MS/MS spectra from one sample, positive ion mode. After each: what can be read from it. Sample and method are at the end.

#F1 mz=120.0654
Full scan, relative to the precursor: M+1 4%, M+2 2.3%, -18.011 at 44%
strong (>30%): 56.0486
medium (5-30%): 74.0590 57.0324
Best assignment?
Likely formula C4H9NO3 ([M+H]+, ion C4H10NO3+). Estimated probability 1.00. Eluted at 5.8 min.
Fragment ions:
- 56.0486: C3H6N+ loss of CH2O2 + H2O
- 57.0324: C3H5O+ loss of CH5NO2
- 74.0590: C3H8NO+ loss of CH2O2
Candidates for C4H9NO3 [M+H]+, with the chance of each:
- 0.49 threonine, CC(O)C(N)C(=O)O
- 0.04 N-(1,1-dihydroxypropan-2-yl)formamide, CC(NC=O)C(O)O
- 0.03 N-(1,2-dihydroxypropyl)formamide, CC(O)C(O)NC=O
- 0.44 not listed

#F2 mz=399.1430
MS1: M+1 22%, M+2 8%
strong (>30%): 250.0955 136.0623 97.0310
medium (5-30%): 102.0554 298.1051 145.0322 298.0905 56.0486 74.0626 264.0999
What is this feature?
Neutral formula C15H22N6O5S ([M+H]+); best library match S-adenosyl-L-methionine, SMILES C[S+](CCC(N)C(=O)[O-])CC1OC(n2cnc3c(N)ncnc32)C(O)C1O. Eluted at 5.8 min.
Fragment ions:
- 56.0486: C3H6N+
- 102.0554: C4H8NO2+
- 136.0623: C5H6N5+ protonated adenine
- 145.0322: C6H9O2S+
- 250.0955: C7H16N5O3S+ loss of C8H7NO2
- 298.0905: C14H12N5O3+ loss of CH11NO2S

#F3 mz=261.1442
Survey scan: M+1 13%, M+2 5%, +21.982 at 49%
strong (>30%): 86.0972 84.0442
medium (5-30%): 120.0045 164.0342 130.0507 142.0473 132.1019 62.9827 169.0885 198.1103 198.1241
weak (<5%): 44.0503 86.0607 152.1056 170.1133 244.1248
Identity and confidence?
Level 3: C11H20N2O5 | [M+H]+ | gamma-Glutamylleucine or isomer | CC(C)CC(N=C(O)CCC(N)C(=O)O)C(=O)O. Eluted at 5.9 min.
Fragment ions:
- 84.0442: C4H6NO+ loss of C7H15NO4
- 86.0972: C5H12N+ loss of C6H9NO5
- 130.0507: C5H8NO3+ loss of C6H13NO2
- 132.1019: C6H14NO2+ loss of C5H7NO3
- 152.1056: C9H14NO+ loss of C2H7NO4

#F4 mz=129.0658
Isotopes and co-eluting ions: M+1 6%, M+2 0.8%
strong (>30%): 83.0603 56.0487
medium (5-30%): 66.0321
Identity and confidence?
The ion is C5H9N2O2+. Estimated probability 1.00. Eluted at 5.9 min.
Fragment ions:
- 56.0487: C3H6N+ loss of C2H3NO2
- 83.0603: C4H7N2+ loss of CH2O2

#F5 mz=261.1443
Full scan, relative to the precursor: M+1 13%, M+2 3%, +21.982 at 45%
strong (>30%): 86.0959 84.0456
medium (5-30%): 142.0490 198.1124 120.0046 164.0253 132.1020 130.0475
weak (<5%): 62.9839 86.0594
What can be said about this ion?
[M+H]+ of C11H20N2O5. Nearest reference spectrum gamma-Glutamylleucine, CC(C)CC(N=C(O)CCC(N)C(=O)O)C(=O)O; the fit is partial, so an isomer is as likely. Eluted at 5.9 min.
Fragment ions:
- 84.0456: C4H6NO+ loss of C7H15NO4
- 86.0959: C5H12N+ loss of C6H9NO5
- 132.1020: C6H14NO2+ loss of C5H7NO3
- 142.0490: C6H8NO3+ loss of C5H13NO2
- 198.1124: C10H16NO3+ loss of CH5NO2

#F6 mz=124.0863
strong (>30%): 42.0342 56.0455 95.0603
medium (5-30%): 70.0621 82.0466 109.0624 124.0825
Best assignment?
The ion is C6H10N3+. May be an in-source fragment. Estimated probability 1.00. Eluted at 6.0 min.
Fragment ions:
- 42.0342: C2H4N+ loss of C4H6N2
- 95.0603: C5H7N2+ loss of CH3N

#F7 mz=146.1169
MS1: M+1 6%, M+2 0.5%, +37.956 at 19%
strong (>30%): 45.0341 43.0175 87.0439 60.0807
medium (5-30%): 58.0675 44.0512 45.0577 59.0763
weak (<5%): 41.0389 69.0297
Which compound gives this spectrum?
[M+H]+, C7H15NO2, C[N+](C)(C)CCCC(=O)[O-], Deoxycarnitine [level 2]. Eluted at 6.0 min.
Fragment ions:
- 41.0389: C3H5+ loss of C4H11NO2
- 43.0175: C2H3O+ loss of C5H13NO
- 45.0341: C2H5O+ loss of C5H11NO
- 60.0807: C3H10N+ protonated trimethylamine
- 87.0439: C4H7O2+ loss of C3H9N

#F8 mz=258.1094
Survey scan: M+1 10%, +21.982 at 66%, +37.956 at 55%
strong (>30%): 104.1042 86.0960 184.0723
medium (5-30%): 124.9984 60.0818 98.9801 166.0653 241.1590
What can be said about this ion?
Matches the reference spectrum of Glycero-3-phosphocholine. Formula C8H20NO6P, ion [M+H]+, structure C[N+](C)(C)CCOP(=O)([O-])OCC(O)CO. Eluted at 6.0 min.
Fragment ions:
- 60.0818: C3H10N+ loss of C5H11O6P
- 86.0960: C5H12N+ loss of C3H9O6P
- 124.9984: C2H6O4P+ loss of C6H15NO2
- 184.0723: C5H15NO4P+ loss of C3H6O2

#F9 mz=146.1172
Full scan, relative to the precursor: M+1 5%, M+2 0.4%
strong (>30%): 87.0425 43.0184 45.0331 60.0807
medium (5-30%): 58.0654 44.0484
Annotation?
Putatively Deoxycarnitine (C7H16NO2, [M]+): C[N+](C)(C)CCCC(=O)O. Eluted at 6.0 min.
Fragment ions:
- 43.0184: C2H3O+ loss of C5H13NO
- 44.0484: C2H6N+ loss of C5H10O2
- 45.0331: C2H5O+ loss of C5H11NO
- 58.0654: C3H8N+ dimethyliminium
- 60.0807: C3H10N+ protonated trimethylamine
- 87.0425: C4H7O2+ loss of C3H9N

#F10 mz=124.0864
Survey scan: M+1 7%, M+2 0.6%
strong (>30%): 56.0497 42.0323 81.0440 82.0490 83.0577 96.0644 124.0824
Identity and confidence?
The ion is C6H10N3+. May be an in-source fragment. Estimated probability 0.98. Eluted at 6.1 min.
Fragment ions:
- 42.0323: C2H4N+ loss of C4H6N2
- 56.0497: C3H6N+ loss of C3H4N2
- 81.0440: C4H5N2+ loss of C2H5N

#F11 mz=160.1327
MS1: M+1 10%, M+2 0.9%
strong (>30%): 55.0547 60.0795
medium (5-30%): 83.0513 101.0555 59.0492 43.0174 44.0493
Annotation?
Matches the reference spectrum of 5-Aminovaleric acid betaine. Formula C8H18NO2, ion [M]+, structure C[N+](C)(C)CCCCC(=O)O. Eluted at 6.2 min.
Fragment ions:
- 43.0174: C2H3O+ loss of C6H15NO
- 44.0493: C2H6N+ loss of C6H12O2
- 55.0547: C4H7+ loss of C4H11NO2
- 59.0492: C3H7O+ loss of C5H11NO
- 60.0795: C3H10N+ protonated trimethylamine

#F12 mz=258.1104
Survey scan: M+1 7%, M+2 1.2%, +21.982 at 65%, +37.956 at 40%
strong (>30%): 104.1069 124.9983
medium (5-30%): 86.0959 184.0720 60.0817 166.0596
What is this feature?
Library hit: Glycero-3-phosphocholine; C8H20NO6P; [M+H]+; O(CC[N+](C)(C)C)P(=O)([O-])OCC(O)CO. Eluted at 6.2 min.
Fragment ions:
- 60.0817: C3H10N+ loss of C5H11O6P
- 86.0959: C5H12N+ loss of C3H9O6P
- 104.1069: C5H14NO+ loss of C3H7O5P
- 124.9983: C2H6O4P+ loss of C6H15NO2
- 184.0720: C5H15NO4P+ loss of C3H6O2

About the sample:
Species: Homo sapiens
Mass spectrometer: ABI Sciex 6600 TripleTOF
Study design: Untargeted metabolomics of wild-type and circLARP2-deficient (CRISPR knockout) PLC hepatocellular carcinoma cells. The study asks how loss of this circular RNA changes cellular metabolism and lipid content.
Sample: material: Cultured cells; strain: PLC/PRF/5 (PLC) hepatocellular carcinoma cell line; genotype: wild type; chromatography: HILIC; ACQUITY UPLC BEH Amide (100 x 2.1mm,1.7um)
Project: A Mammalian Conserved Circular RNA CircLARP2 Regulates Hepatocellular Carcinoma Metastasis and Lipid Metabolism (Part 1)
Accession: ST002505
